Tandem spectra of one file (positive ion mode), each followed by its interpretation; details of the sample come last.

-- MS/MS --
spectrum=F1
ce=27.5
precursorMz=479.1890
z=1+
69.0345; 1.40 "C4H5O+"
81.0341; 1.40 "C5H5O+"
81.0708; 0.90
85.0290; 2.00 "C4H5O2+"
86.0970; 1.10
109.0291; 0.90
119.0860; 0.90
121.1013; 0.90
191.1432; 0.90
231.1132; 3.00
231.1363; 1.60 "C13H20NaO2+"
271.0416; 0.90
317.0664; 1.80
393.1873; 7.30
417.1901; 1.30 "C21H30NaO7+"
435.1993; 27.59 "C21H32NaO8+"
479.1890; 100.00 "C22H32NaO10+ precursor"
Result: Ion C22H32NaO10+, likely [M+Na]+ of C22H32O10; structure open.
Ranked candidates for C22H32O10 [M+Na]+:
0.10 CC1=CC(=O)CC(C)(C)C1C=CC(C)OC1OC(COC(=O)CC(=O)O)C(O)C(O)C1O (in silico)
0.90 none of these

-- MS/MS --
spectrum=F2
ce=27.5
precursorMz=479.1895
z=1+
69.0344; 0.70
70.0730; 1.10
81.0340; 0.80 "C5H5O+"
86.0970; 1.00
133.1012; 0.90 "C10H13+"
184.0743; 1.40
213.1857; 0.80 "C13H25O2+"
215.0701; 1.10 "C13H11O3+"
231.1354; 2.90 "C13H20NaO2+"
245.0633; 1.30 "C8H14NaO7+"
265.1529; 0.80
271.0424; 1.70 "C9H12NaO8+"
289.0542; 3.20 "C9H14NaO9+"
291.1460; 0.80
393.1879; 7.00
417.1897; 1.30 "C21H30NaO7+"
435.1994; 20.00 "C21H32NaO8+"
479.1891; 100.00 "C22H32NaO10+ precursor"
Result: Ion C22H32NaO10+, likely [M+Na]+ of C22H32O10; structure open.
Ranked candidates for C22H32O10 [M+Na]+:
0.16 CC1=CC(=O)CC(C)(C)C1C=CC(C)OC1OC(COC(=O)CC(=O)O)C(O)C(O)C1O (in silico)
0.84 none of these

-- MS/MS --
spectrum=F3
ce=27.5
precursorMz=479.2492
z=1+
67.0550; 13.50 "C5H7+"
79.0550; 9.30 "C6H7+"
81.0342; 100.00 "C5H5O+"
81.0706; 13.50 "C6H9+"
83.0863; 23.30 "C6H11+"
91.0549; 15.30 "C7H7+"
95.0498; 31.91 "C6H7O+"
105.0704; 9.90 "C8H9+"
111.0808; 11.50 "C7H11O+"
119.0860; 10.60 "C9H11+"
129.0701; 9.60 "C10H9+"
131.0857; 10.30 "C10H11+"
157.1014; 12.40 "C12H13+"
175.1119; 15.00 "C12H15O+"
193.1225; 94.38 "C12H17O2+"
267.1592; 69.09 "C15H23O4+"
285.1698; 57.32 "C15H25O5+"
309.1698; 11.90
Result: Best formula C22H38O11 as [M+H]+; not identified further.

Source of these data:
Organism listed for the study: Calystegia hederacea
Mass spectrometer: Q Exactive
Project: Reference metabolome of Calystegia hederacea, several tissues, redundant spectra removed
